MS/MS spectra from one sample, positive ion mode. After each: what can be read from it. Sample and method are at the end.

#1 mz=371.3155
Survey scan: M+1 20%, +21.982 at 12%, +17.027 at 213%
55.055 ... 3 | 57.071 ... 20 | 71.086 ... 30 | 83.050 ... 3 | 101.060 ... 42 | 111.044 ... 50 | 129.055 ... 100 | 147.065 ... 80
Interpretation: [M+H]+ of Di(2-ethylhexyl) adipate (C22H42O4); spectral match. C(OC(=O)CCCCC(=O)OCC(CC)CCCC)C(CC)CCCC. Class: Fatty Acyls. Observed at 11.3 min. Collision energy 30.
Fragment ions: m/z 147.065 C6H11O4+; m/z 129.055 C6H9O3+; m/z 111.044 C6H7O2+; m/z 101.060 C5H9O2+; m/z 83.050 C5H7O+; m/z 71.086 C5H11+; m/z 57.071 C4H9+; m/z 55.055 C4H7+

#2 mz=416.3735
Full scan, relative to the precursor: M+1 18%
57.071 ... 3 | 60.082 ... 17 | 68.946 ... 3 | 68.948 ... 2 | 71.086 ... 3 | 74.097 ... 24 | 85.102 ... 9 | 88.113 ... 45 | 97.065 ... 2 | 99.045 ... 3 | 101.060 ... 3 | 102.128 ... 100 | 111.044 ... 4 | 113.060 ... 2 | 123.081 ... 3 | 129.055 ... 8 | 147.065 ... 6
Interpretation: Best ion formula, uncertain: C24H50NO4+. Estimated probability 0.70. Observed at 11.3 min. Collision energy 30.
Fragment ions: m/z 147.065 C6H11O4+; m/z 129.055 C6H9O3+; m/z 85.102 C6H13+

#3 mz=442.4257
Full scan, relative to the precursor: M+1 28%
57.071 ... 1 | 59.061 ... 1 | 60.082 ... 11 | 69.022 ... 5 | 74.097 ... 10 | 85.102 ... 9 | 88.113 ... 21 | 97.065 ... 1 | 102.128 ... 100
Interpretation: The ion is C27H56NO3+. Estimated probability 0.96. Observed at 11.6 min. Collision energy 30.
Fragment ions: m/z 85.102 C6H13+

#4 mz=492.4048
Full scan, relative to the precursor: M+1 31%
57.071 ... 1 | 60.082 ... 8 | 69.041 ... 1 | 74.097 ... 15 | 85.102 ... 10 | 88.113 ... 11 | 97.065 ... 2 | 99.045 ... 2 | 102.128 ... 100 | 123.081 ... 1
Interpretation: Best ion formula, uncertain: C30H54NO4+. Estimated probability 0.81. Observed at 11.8 min. Collision energy 30.
Fragment ions: m/z 85.102 C6H13+

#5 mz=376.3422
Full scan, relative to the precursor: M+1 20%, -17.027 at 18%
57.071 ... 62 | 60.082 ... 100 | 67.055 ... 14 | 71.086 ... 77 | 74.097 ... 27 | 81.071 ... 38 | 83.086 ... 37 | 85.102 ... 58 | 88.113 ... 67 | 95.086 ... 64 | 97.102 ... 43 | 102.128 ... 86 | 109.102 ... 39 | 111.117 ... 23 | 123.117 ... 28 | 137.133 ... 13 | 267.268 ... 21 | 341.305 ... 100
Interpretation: The ion is C21H46NO4+. Estimated probability 1.00. Observed at 11.8 min. Collision energy 30.
Fragment ions: m/z 341.305 C21H41O3+ (loss of H2O + NH3); m/z 267.268 C18H35O+; m/z 137.133 C10H17+; m/z 123.117 C9H15+; m/z 111.117 C8H15+; m/z 109.102 C8H13+; m/z 97.102 C7H13+; m/z 95.086 C7H11+; m/z 85.102 C6H13+; m/z 83.086 C6H11+; m/z 81.071 C6H9+; m/z 71.086 C5H11+; m/z 67.055 C5H7+; m/z 57.071 C4H9+

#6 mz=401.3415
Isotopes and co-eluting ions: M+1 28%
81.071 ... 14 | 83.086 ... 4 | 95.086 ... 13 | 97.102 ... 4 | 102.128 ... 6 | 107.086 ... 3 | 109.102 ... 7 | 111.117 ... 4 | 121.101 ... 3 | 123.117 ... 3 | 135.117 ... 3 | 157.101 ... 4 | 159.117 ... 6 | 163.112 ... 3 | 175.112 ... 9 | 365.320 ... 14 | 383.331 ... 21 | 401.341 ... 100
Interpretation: The ion is C27H45O2+. Class: Steroids and steroid derivatives. Estimated probability 1.00. Observed at 11.8 min. Collision energy 30.
Fragment ions: m/z 401.341 C27H45O2+ (precursor); m/z 383.331 C27H43O+ (loss of H2O); m/z 365.320 C27H41+ (loss of 2 H2O); m/z 175.112 C12H15O+; m/z 163.112 C11H15O+; m/z 159.117 C12H15+; m/z 157.101 C12H13+; m/z 135.117 C10H15+; m/z 123.117 C9H15+; m/z 121.101 C9H13+; m/z 111.117 C8H15+; m/z 109.102 C8H13+; m/z 107.086 C8H11+; m/z 97.102 C7H13+; m/z 95.086 C7H11+; m/z 83.086 C6H11+; m/z 81.071 C6H9+

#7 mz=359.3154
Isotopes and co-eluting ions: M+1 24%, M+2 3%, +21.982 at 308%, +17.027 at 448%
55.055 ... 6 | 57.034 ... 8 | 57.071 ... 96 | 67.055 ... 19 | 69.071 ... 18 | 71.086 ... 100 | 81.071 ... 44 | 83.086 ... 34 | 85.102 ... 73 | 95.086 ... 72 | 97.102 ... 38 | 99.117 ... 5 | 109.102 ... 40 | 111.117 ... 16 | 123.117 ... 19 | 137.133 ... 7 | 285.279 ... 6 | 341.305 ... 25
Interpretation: MG 18:0, C21H42O4, [M+H]+ (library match). The spectrum gives chain length, not branching or attachment site. Observed at 11.8 min. Collision energy 30.
Fragment ions: m/z 341.305 C21H41O3+ (loss of H2O); m/z 285.279 C18H37O2+ (loss of C3H6O2); m/z 137.133 C10H17+; m/z 123.117 C9H15+; m/z 111.117 C8H15+; m/z 109.102 C8H13+; m/z 99.117 C7H15+; m/z 97.102 C7H13+; m/z 95.086 C7H11+; m/z 85.102 C6H13+; m/z 83.086 C6H11+; m/z 81.071 C6H9+; m/z 71.086 C5H11+; m/z 69.071 C5H9+; m/z 67.055 C5H7+; m/z 57.071 C4H9+; m/z 57.034 C3H5O+; m/z 55.055 C4H7+

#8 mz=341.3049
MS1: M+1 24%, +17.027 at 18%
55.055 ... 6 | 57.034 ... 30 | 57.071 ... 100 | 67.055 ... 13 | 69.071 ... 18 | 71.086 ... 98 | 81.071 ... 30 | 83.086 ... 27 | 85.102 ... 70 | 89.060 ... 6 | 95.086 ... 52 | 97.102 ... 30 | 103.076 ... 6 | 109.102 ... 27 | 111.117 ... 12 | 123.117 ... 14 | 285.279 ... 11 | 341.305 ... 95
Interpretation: [M+H-H2O]+ of MG 18:0, C21H42O4. Estimated probability 0.92. Observed at 11.9 min. Collision energy 30.
Fragment ions: m/z 341.305 C21H41O3+ (precursor); m/z 285.279 C18H37O2+ (loss of C3H4O); m/z 123.117 C9H15+; m/z 111.117 C8H15+; m/z 109.102 C8H13+; m/z 103.076 C5H11O2+; m/z 97.102 C7H13+; m/z 95.086 C7H11+; m/z 85.102 C6H13+; m/z 83.086 C6H11+; m/z 81.071 C6H9+; m/z 71.086 C5H11+; m/z 69.071 C5H9+; m/z 67.055 C5H7+; m/z 57.071 C4H9+; m/z 57.034 C3H5O+; m/z 55.055 C4H7+

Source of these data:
Species: Homo sapiens
MS platform: Thermo Q Exactive Orbitrap
Extract: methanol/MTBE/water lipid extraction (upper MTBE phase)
Material: pancreatic cancer cells
Strain: MiaPaCa-2
Run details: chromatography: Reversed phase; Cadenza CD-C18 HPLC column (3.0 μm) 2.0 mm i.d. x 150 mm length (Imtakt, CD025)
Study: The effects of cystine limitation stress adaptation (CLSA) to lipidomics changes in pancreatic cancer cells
